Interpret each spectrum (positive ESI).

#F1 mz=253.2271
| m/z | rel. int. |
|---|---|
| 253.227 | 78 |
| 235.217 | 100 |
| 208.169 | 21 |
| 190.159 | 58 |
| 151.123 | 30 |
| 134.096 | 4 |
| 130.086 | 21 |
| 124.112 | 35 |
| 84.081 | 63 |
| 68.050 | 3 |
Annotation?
Best ion formula, uncertain: C15H29N2O+. Retention 4.0 min.
Peak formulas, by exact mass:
  84.081 C5H10N+
  124.112 C8H14N+
  151.123 C9H15N2+
  190.159 C13H20N+ loss of C2H9NO
  208.169 C13H22NO+ loss of C2H7N
  235.217 C15H27N2+ loss of H2O
  253.227 precursor

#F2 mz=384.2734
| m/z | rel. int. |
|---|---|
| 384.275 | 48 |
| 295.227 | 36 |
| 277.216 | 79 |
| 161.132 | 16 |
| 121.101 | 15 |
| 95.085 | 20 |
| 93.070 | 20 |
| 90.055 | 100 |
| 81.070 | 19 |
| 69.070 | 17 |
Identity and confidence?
Level 3: related to FA 17:2 amide of alanine, with +CH2O2 (+46.0055 Da). (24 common, 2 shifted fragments) So [M+H]+ of C21H37NO5. The scaffold is a hypothesis. Retention 4.0 min.
Peak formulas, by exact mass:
  69.070 C5H9+
  81.070 C6H9+
  90.055 C3H8NO2+
  93.070 C7H9+
  95.085 C7H11+
  161.132 C12H17+
  277.216 C18H29O2+
  295.227 C18H31O3+ loss of C3H7NO2
  384.275 precursor

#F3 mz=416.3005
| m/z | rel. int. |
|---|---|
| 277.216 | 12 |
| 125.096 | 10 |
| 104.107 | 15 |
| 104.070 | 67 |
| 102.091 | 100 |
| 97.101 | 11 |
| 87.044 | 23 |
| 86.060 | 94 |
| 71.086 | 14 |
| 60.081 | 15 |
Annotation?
Best ion formula, uncertain: C22H42NO6+. Another ion of the same compound would help confirm this. Retention 4.0 min.
Peak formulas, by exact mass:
  60.081 C3H10N+
  71.086 C5H11+
  86.060 C4H8NO+
  87.044 C4H7O2+
  97.101 C7H13+
  102.091 C5H12NO+
  104.070 C4H10NO2+
  104.107 C5H14NO+
  125.096 C8H13O+

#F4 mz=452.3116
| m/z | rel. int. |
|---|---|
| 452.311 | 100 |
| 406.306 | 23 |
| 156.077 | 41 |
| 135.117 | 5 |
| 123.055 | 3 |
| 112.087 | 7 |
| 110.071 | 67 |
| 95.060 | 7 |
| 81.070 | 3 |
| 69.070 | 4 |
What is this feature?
Level 3: related to FA 14:1 amide of histidine, with +C4H8O2 (+88.0524 Da). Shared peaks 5, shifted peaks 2. Likely C24H41N3O5, observed as [M+H]+. The link is tentative. Retention 4.1 min.
Peak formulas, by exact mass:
  69.070 C5H9+
  95.060 C5H7N2+
  110.071 C5H8N3+
  156.077 C6H10N3O2+
  406.306 C23H40N3O3+ loss of CH2O2
  452.311 precursor

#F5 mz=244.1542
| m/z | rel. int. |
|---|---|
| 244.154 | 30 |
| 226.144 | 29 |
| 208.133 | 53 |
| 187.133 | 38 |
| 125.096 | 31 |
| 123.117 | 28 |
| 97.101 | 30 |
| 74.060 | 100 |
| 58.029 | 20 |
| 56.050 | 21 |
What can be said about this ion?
Composition C12H22NO4+; not identified further. Retention 4.1 min.
Peak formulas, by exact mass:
  56.050 C3H6N+
  58.029 C2H4NO+
  74.060 C3H8NO+
  97.101 C7H13+
  123.117 C9H15+
  125.096 C8H13O+
  187.133 C10H19O3+ loss of C2H3NO
  208.133 C12H18NO2+ loss of 2 H2O
  226.144 C12H20NO3+ loss of H2O
  244.154 precursor

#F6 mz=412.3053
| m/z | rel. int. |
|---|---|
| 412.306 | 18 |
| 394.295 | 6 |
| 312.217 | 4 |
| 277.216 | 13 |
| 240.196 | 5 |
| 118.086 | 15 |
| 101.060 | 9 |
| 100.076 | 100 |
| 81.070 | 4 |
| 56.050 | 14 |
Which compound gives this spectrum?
C23H42NO5+; most likely C23H41NO5 as [M+H]+. No structure assigned. Likely class: Carboxylic acids and derivatives. Retention 4.1 min.
Peak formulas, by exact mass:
  56.050 C3H6N+
  100.076 C5H10NO+
  101.060 C5H9O2+
  118.086 C5H12NO2+
  240.196 C14H26NO2+
  277.216 C18H29O2+
  394.295 C23H40NO4+ loss of H2O
  412.306 precursor

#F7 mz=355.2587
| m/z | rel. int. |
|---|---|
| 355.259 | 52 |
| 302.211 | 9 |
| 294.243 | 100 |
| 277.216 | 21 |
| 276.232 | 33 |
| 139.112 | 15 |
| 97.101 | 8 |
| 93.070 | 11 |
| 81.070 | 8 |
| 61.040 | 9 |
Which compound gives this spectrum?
C19H35N2O4+; most likely C19H34N2O4 as [M+H]+. No structure assigned. Retention 4.1 min.
Peak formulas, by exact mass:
  81.070 C6H9+
  93.070 C7H9+
  97.101 C7H13+
  139.112 C9H15O+
  276.232 C18H30NO+ loss of CH5NO3
  277.216 C18H29O2+ loss of CH6N2O2
  294.243 C18H32NO2+ loss of CH3NO2
  302.211 C19H28NO2+ loss of 2 H2O + NH3
  355.259 precursor

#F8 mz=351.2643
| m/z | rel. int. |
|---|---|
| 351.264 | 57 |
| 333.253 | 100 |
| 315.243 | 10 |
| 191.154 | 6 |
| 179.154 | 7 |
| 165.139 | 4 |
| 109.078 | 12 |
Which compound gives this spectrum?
Composition C20H35N2O3+; not identified further. Retention 4.1 min.
Peak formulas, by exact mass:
  165.139 C10H17N2+
  179.154 C11H19N2+
  191.154 C12H19N2+
  315.243 C20H31N2O+ loss of 2 H2O
  333.253 C20H33N2O2+ loss of H2O
  351.264 precursor

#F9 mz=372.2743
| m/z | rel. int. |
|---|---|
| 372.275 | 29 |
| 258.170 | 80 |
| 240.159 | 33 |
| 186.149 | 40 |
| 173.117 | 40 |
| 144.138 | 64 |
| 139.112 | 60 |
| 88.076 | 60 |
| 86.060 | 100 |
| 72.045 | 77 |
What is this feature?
Composition C20H38NO5+; not identified further. Retention 4.1 min.
Peak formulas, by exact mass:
  72.045 C3H6NO+
  86.060 C4H8NO+
  88.076 C4H10NO+
  139.112 C9H15O+
  144.138 C8H18NO+
  173.117 C9H17O3+
  186.149 C10H20NO2+
  240.159 C13H22NO3+
  258.170 C13H24NO4+
  372.275 precursor

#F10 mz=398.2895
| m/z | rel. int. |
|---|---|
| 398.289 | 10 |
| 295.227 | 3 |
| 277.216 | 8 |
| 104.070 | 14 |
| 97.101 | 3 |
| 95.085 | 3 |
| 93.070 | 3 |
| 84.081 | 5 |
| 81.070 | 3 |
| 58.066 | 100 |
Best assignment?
Best ion formula, uncertain: C22H40NO5+. Retention 4.1 min.
Peak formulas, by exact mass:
  58.066 C3H8N+
  84.081 C5H10N+
  104.070 C4H10NO2+
  277.216 C18H29O2+
  398.289 precursor

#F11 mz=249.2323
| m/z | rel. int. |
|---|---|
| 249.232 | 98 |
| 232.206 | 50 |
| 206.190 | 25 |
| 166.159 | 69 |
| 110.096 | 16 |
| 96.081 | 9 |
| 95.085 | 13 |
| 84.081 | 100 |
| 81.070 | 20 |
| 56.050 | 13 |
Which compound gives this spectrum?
C16H29N2+; most likely C16H28N2 as [M+H]+. No structure assigned. Retention 4.1 min.
Peak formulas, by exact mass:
  56.050 C3H6N+
  81.070 C6H9+
  84.081 C5H10N+
  95.085 C7H11+
  96.081 C6H10N+
  110.096 C7H12N+
  166.159 C11H20N+ loss of C5H9N
  206.190 C14H24N+ loss of C2H5N
  232.206 C16H26N+ loss of NH3
  249.232 precursor

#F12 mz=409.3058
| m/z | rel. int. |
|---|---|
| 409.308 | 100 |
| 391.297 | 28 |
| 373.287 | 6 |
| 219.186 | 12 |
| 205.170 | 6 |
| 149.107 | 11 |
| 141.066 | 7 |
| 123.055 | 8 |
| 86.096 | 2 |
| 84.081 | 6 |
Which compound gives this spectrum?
C23H41N2O4+; most likely C23H40N2O4 as [M+H]+. No structure assigned. Retention 4.2 min.
Peak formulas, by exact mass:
  84.081 C5H10N+
  86.096 C5H12N+
  123.055 C6H7N2O+
  141.066 C6H9N2O2+
  149.107 C9H13N2+
  205.170 C13H21N2+
  219.186 C14H23N2+
  391.297 C23H39N2O3+ loss of H2O
  409.308 precursor

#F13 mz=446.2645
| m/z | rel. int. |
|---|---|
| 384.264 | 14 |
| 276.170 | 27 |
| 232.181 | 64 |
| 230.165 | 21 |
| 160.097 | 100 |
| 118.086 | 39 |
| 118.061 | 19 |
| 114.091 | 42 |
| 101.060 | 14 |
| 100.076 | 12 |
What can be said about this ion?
Composition C24H36N3O5+; not identified further. Retention 4.2 min.
Peak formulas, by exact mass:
  100.076 C5H10NO+
  101.060 C5H9O2+
  114.091 C6H12NO+
  118.061 C3H8N3O2+
  118.086 C5H12NO2+
  160.097 C7H14NO3+
  230.165 C14H20N3+
  232.181 C14H22N3+
  276.170 C15H22N3O2+
  384.264 C23H34N3O2+ loss of CH2O3

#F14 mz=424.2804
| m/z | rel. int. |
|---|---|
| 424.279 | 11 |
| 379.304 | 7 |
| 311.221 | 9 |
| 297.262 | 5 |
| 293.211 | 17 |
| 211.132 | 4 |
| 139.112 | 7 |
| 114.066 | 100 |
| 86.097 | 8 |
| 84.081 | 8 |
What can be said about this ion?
Best ion formula, uncertain: C22H38N3O5+. Retention 4.2 min.
Peak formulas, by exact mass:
  84.081 C5H10N+
  86.097 C5H12N+
  114.066 C4H8N3O+
  139.112 C9H15O+
  211.132 C12H19O3+
  293.211 C18H29O3+
  311.221 C18H31O4+
  424.279 precursor

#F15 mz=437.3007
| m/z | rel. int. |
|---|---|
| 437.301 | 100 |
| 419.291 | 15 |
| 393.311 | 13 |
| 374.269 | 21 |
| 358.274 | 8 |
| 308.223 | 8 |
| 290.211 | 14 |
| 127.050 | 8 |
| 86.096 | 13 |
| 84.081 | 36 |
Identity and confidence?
C24H41N2O5+; most likely C24H40N2O5 as [M+H]+. No structure assigned. Likely class: Carboxylic acids and derivatives. Retention 4.2 min.
Peak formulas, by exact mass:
  84.081 C5H10N+
  86.096 C5H12N+
  127.050 C5H7N2O2+
  290.211 C18H28NO2+
  308.223 C18H30NO3+
  358.274 C23H36NO2+ loss of CH5NO3
  374.269 C23H36NO3+ loss of CH5NO2
  393.311 C23H41N2O3+ loss of CO2
  419.291 C24H39N2O4+ loss of H2O
  437.301 precursor

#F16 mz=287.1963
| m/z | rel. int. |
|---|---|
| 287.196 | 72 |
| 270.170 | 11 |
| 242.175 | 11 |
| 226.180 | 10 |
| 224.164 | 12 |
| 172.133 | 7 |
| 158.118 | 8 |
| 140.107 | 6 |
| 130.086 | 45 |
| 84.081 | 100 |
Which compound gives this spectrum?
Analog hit: Lys-C8:0 | CCCCCCCC(=O)NC(CCCCN)C(=O)O | [M+H]+ | delta +13.9793 | +O -H2. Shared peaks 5, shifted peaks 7. Ion C14H27N2O4+, neutral C14H26N2O4. Treat the relationship as a lead only. Retention 4.3 min.
Peak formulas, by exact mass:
  84.081 C5H10N+
  130.086 C6H12NO2+
  140.107 C8H14NO+
  158.118 C8H16NO2+
  224.164 C13H22NO2+ loss of CH5NO2
  242.175 C13H24NO3+ loss of CH3NO
  270.170 C14H24NO4+ loss of NH3
  287.196 precursor

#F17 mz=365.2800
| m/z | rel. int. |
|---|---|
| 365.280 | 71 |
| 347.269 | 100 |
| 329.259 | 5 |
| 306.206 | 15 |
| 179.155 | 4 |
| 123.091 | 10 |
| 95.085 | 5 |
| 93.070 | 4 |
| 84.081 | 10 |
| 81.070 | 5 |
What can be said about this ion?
Best ion formula, uncertain: C21H37N2O3+. Retention 4.3 min.
Peak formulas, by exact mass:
  81.070 C6H9+
  84.081 C5H10N+
  93.070 C7H9+
  95.085 C7H11+
  123.091 C7H11N2+
  179.155 C11H19N2+
  306.206 C18H28NO3+ loss of C3H9N
  329.259 C21H33N2O+ loss of 2 H2O
  347.269 C21H35N2O2+ loss of H2O
  365.280 precursor

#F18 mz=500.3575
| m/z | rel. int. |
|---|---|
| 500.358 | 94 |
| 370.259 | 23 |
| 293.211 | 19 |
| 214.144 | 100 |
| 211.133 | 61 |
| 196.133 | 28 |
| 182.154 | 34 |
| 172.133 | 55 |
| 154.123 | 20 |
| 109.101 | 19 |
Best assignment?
Best ion formula, uncertain: C27H50NO7+. Retention 4.3 min.
Peak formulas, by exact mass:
  109.101 C8H13+
  154.123 C9H16NO+
  172.133 C9H18NO2+
  182.154 C11H20NO+
  196.133 C11H18NO2+
  211.133 C12H19O3+
  214.144 C11H20NO3+
  293.211 C18H29O3+
  370.259 C20H36NO5+
  500.358 precursor

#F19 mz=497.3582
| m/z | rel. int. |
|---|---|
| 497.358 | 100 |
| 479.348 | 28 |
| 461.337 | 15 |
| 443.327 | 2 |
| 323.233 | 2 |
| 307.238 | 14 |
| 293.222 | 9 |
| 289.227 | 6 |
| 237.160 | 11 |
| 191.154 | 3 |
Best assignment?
Best ion formula, uncertain: C27H49N2O6+. Retention 4.3 min.
Peak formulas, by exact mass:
  191.154 C12H19N2+
  237.160 C13H21N2O2+
  289.227 C18H29N2O+
  293.222 C17H29N2O2+
  307.238 C18H31N2O2+
  323.233 C18H31N2O3+
  443.327 C27H43N2O3+ loss of 3 H2O
  461.337 C27H45N2O4+ loss of 2 H2O
  479.348 C27H47N2O5+ loss of H2O
  497.358 precursor

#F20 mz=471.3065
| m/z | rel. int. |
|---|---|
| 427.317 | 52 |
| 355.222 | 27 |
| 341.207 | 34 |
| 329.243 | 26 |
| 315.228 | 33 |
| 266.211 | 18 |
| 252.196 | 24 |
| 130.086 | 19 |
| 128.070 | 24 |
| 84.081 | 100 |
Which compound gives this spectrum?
Formula only (level 4): C24H42N2O7, [M+H]+. Retention 4.3 min.
Peak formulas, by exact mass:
  84.081 C5H10N+
  128.070 C6H10NO2+
  130.086 C6H12NO2+
  252.196 C15H26NO2+
  266.211 C16H28NO2+
  315.228 C16H31N2O4+
  329.243 C17H33N2O4+
  341.207 C17H29N2O5+
  355.222 C18H31N2O5+
  427.317 C23H43N2O5+ loss of CO2

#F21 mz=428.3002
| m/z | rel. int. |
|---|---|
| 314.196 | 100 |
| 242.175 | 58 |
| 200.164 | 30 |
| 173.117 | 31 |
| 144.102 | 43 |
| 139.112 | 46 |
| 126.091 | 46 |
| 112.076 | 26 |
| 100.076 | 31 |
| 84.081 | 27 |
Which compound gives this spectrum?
Composition C23H42NO6+; not identified further. Retention 4.3 min.
Peak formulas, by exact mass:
  84.081 C5H10N+
  100.076 C5H10NO+
  112.076 C6H10NO+
  126.091 C7H12NO+
  139.112 C9H15O+
  144.102 C7H14NO2+
  173.117 C9H17O3+
  200.164 C11H22NO2+
  242.175 C13H24NO3+
  314.196 C16H28NO5+

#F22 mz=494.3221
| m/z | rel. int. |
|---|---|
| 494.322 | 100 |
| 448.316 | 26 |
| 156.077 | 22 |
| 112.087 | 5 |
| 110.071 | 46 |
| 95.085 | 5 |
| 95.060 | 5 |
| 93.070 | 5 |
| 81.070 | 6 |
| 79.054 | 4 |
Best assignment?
C26H44N3O6+; most likely C26H43N3O6 as [M+H]+. No structure assigned. Retention 4.3 min.
Peak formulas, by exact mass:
  79.054 C6H7+
  81.070 C6H9+
  93.070 C7H9+
  95.060 C5H7N2+
  95.085 C7H11+
  110.071 C5H8N3+
  112.087 C5H10N3+
  156.077 C6H10N3O2+
  448.316 C25H42N3O4+ loss of CH2O2
  494.322 precursor
Possible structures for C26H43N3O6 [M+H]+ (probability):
  8% CCCCCC(O)CCC1C(O)CC(O)C1CC=CCCCC(=O)NC(Cc1cnc[nH]1)C(=O)O (in silico)
  92% something else

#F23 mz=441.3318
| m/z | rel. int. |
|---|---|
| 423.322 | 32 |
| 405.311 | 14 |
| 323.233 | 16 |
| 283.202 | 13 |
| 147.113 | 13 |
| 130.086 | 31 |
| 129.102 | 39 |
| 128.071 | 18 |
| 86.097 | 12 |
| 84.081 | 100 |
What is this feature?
C24H45N2O5+; most likely C24H44N2O5 as [M+H]+. No structure assigned. Retention 4.3 min.
Peak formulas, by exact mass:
  84.081 C5H10N+
  86.097 C5H12N+
  128.071 C6H10NO2+
  129.102 C6H13N2O+
  130.086 C6H12NO2+
  147.113 C6H15N2O2+
  283.202 C15H27N2O3+
  323.233 C18H31N2O3+
  405.311 C24H41N2O3+ loss of 2 H2O
  423.322 C24H43N2O4+ loss of H2O

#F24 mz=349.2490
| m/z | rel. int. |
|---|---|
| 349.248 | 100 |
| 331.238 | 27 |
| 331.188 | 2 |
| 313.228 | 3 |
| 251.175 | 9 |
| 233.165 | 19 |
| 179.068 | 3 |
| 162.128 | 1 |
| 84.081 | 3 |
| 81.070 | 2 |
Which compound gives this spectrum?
Best ion formula, uncertain: C20H33N2O3+. Retention 4.3 min.
Peak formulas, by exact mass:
  81.070 C6H9+
  84.081 C5H10N+
  162.128 C11H16N+
  233.165 C14H21N2O+
  251.175 C14H23N2O2+ loss of C6H10O
  313.228 C20H29N2O+ loss of 2 H2O
  331.238 C20H31N2O2+ loss of H2O
  349.248 precursor

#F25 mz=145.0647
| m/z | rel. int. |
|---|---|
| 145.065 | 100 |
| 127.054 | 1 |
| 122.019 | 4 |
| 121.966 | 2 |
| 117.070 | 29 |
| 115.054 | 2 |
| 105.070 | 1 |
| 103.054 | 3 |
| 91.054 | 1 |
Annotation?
Composition C10H9O+; not identified further. Retention 4.4 min.
Peak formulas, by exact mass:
  91.054 C7H7+ loss of C3H2O
  103.054 C8H7+ loss of C2H2O
  115.054 C9H7+ loss of CH2O
  117.070 C9H9+ loss of CO
  127.054 C10H7+ loss of H2O
  145.065 precursor

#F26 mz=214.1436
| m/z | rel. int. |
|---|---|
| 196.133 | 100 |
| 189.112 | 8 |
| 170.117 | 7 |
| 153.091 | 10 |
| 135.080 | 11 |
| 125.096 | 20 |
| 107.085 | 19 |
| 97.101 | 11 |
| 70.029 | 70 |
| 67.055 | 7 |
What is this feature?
Composition C11H20NO3+; not identified further. Retention 4.4 min.
Peak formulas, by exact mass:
  67.055 C5H7+
  70.029 C3H4NO+
  97.101 C7H13+
  107.085 C8H11+
  125.096 C8H13O+ loss of C3H7NO2
  135.080 C9H11O+ loss of C2H9NO2
  153.091 C9H13O2+ loss of C2H7NO
  170.117 C9H16NO2+ loss of C2H4O
  196.133 C11H18NO2+ loss of H2O

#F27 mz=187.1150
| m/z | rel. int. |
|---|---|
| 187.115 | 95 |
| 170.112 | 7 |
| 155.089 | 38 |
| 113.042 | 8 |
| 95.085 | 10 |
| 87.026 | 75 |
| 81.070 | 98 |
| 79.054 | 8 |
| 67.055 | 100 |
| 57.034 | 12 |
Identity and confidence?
Composition C10H19OS+; not identified further. Retention 4.4 min.
Peak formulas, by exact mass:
  57.034 C3H5O+
  67.055 C5H7+
  79.054 C6H7+
  81.070 C6H9+
  87.026 C4H7S+
  95.085 C7H11+ loss of C3H8OS
  113.042 C6H9S+ loss of C4H10O
  155.089 C9H15S+ loss of CH4O
  187.115 precursor

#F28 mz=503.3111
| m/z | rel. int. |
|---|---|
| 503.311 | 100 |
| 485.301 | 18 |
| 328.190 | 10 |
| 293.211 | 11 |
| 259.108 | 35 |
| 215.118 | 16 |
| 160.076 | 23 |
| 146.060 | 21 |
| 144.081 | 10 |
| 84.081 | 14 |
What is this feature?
Best ion formula, uncertain: C28H43N2O6+. Retention 4.4 min.
Peak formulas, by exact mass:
  84.081 C5H10N+
  144.081 C10H10N+
  146.060 C9H8NO+
  160.076 C10H10NO+
  215.118 C13H15N2O+
  259.108 C14H15N2O3+
  293.211 C18H29O3+
  328.190 C20H26NO3+
  485.301 C28H41N2O5+ loss of H2O
  503.311 precursor

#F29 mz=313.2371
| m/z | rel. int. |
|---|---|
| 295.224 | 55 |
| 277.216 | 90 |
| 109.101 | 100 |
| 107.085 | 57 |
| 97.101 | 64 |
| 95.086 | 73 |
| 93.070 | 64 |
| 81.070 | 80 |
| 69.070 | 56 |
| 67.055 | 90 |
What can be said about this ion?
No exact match. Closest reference: FA 18:2;O ([M+H]+ 297.2424), shifted by +15.9949 (+O). 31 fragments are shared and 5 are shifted. That gives C18H32O4 ([M+H]+). Most simply an extra oxygen (hydroxylated or oxidized form), position undetermined. Treat the relationship as a lead only. Retention 4.4 min.
Peak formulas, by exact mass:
  67.055 C5H7+
  69.070 C5H9+
  81.070 C6H9+
  93.070 C7H9+
  95.086 C7H11+
  97.101 C7H13+
  107.085 C8H11+
  109.101 C8H13+
  277.216 C18H29O2+ loss of 2 H2O

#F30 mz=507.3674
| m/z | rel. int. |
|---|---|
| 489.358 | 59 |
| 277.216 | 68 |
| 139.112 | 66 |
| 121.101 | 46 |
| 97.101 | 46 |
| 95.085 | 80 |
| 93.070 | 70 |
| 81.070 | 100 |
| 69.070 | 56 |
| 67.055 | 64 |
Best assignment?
C30H51O6+; most likely C30H50O6 as [M+H]+. No structure assigned. Retention 4.4 min.
Peak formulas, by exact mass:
  67.055 C5H7+
  69.070 C5H9+
  81.070 C6H9+
  93.070 C7H9+
  95.085 C7H11+
  97.101 C7H13+
  139.112 C9H15O+
  277.216 C18H29O2+
  489.358 C30H49O5+ loss of H2O

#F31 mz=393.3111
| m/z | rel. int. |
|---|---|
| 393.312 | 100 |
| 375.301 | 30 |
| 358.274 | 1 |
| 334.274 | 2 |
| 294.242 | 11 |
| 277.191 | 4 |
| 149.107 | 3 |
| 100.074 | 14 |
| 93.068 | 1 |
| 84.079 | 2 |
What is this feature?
Composition C23H41N2O3+; not identified further. Retention 4.5 min.
Peak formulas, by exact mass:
  149.107 C9H13N2+
  277.191 C16H25N2O2+
  294.242 C18H32NO2+ loss of C5H9NO
  334.274 C21H36NO2+ loss of C2H5NO
  358.274 C23H36NO2+ loss of H2O + NH3
  375.301 C23H39N2O2+ loss of H2O
  393.312 precursor

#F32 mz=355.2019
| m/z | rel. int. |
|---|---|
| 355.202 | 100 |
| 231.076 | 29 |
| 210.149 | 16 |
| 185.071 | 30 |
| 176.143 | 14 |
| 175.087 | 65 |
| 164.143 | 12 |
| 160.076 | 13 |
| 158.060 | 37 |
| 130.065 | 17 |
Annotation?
Best ion formula, uncertain: C21H27N2O3+. Retention 4.5 min.
Peak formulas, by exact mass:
  130.065 C9H8N+
  158.060 C10H8NO+
  160.076 C10H10NO+
  164.143 C11H18N+
  175.087 C10H11N2O+
  176.143 C12H18N+
  185.071 C11H9N2O+
  210.149 C12H20NO2+
  231.076 C12H11N2O3+
  355.202 precursor

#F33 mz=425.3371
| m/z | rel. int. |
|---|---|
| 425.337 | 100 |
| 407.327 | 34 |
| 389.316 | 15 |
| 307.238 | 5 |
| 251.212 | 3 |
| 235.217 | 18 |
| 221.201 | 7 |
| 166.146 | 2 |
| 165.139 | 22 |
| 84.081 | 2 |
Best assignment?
C24H45N2O4+; most likely C24H44N2O4 as [M+H]+. No structure assigned. Retention 4.6 min.
Peak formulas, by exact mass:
  84.081 C5H10N+
  165.139 C10H17N2+
  221.201 C14H25N2+
  235.217 C15H27N2+
  251.212 C15H27N2O+
  307.238 C18H31N2O2+
  389.316 C24H41N2O2+ loss of 2 H2O
  407.327 C24H43N2O3+ loss of H2O
  425.337 precursor

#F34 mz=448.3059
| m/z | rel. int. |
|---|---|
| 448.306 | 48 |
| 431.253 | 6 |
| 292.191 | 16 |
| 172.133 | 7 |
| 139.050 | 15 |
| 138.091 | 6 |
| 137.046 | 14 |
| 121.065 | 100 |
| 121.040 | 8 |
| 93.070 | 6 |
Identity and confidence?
Composition C26H42NO5+; not identified further. Retention 4.6 min.
Peak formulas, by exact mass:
  93.070 C7H9+
  121.065 C8H9O+
  138.091 C8H12NO+
  172.133 C9H18NO2+
  292.191 C17H26NO3+
  448.306 precursor

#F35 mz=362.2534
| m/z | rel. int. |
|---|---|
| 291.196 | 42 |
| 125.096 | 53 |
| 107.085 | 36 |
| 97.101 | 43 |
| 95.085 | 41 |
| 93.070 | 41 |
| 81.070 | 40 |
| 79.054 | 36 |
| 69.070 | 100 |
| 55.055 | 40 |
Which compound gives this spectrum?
Composition C18H36NO6+; not identified further. Retention 4.6 min.
Peak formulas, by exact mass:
  55.055 C4H7+
  69.070 C5H9+
  79.054 C6H7+
  81.070 C6H9+
  93.070 C7H9+
  95.085 C7H11+
  97.101 C7H13+
  107.085 C8H11+
  125.096 C8H13O+
  291.196 C18H27O3+ loss of H9NO3

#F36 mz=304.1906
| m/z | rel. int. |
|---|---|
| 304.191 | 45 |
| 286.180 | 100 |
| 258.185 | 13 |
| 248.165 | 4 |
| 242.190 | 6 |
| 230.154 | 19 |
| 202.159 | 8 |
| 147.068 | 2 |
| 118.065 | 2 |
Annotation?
Composition C18H26NO3+; not identified further. Retention 4.6 min.
Peak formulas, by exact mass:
  202.159 C14H20N+
  230.154 C15H20NO+ loss of C3H6O2
  242.190 C17H24N+ loss of CH2O3
  248.165 C15H22NO2+ loss of C3H4O
  258.185 C17H24NO+ loss of CH2O2
  286.180 C18H24NO2+ loss of H2O
  304.191 precursor

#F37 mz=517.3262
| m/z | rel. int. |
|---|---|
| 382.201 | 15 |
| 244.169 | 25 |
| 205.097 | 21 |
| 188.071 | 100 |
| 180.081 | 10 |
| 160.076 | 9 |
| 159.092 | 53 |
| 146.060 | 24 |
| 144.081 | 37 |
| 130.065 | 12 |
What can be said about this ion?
C29H45N2O6+; most likely C29H44N2O6 as [M+H]+. No structure assigned. Likely class: Carboxylic acids and derivatives. Retention 4.6 min.
Peak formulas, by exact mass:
  130.065 C9H8N+
  144.081 C10H10N+
  146.060 C9H8NO+
  159.092 C10H11N2+
  160.076 C10H10NO+
  180.081 C13H10N+
  188.071 C11H10NO2+
  205.097 C11H13N2O2+
  244.169 C16H22NO+

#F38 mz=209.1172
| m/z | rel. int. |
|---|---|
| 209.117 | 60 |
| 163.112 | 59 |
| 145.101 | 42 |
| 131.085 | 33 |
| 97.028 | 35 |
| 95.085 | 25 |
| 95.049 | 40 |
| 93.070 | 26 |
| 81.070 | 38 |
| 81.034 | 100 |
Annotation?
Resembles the [M+H-H2O]+ spectrum of FA 18:3;O2 (m/z 293.2111); the precursor differs by -C6H12. (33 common, 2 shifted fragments) Ion formula C12H17O3+. The formula is firmer than the structure. Retention 4.6 min.
Peak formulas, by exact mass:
  81.034 C5H5O+
  81.070 C6H9+
  93.070 C7H9+
  95.049 C6H7O+
  95.085 C7H11+
  131.085 C10H11+ loss of C2H6O3
  145.101 C11H13+ loss of CH2O2 + H2O
  163.112 C11H15O+ loss of CH2O2
  209.117 precursor

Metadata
Source given for the study: environmental samples
MS platform: Q Exactive
Sample: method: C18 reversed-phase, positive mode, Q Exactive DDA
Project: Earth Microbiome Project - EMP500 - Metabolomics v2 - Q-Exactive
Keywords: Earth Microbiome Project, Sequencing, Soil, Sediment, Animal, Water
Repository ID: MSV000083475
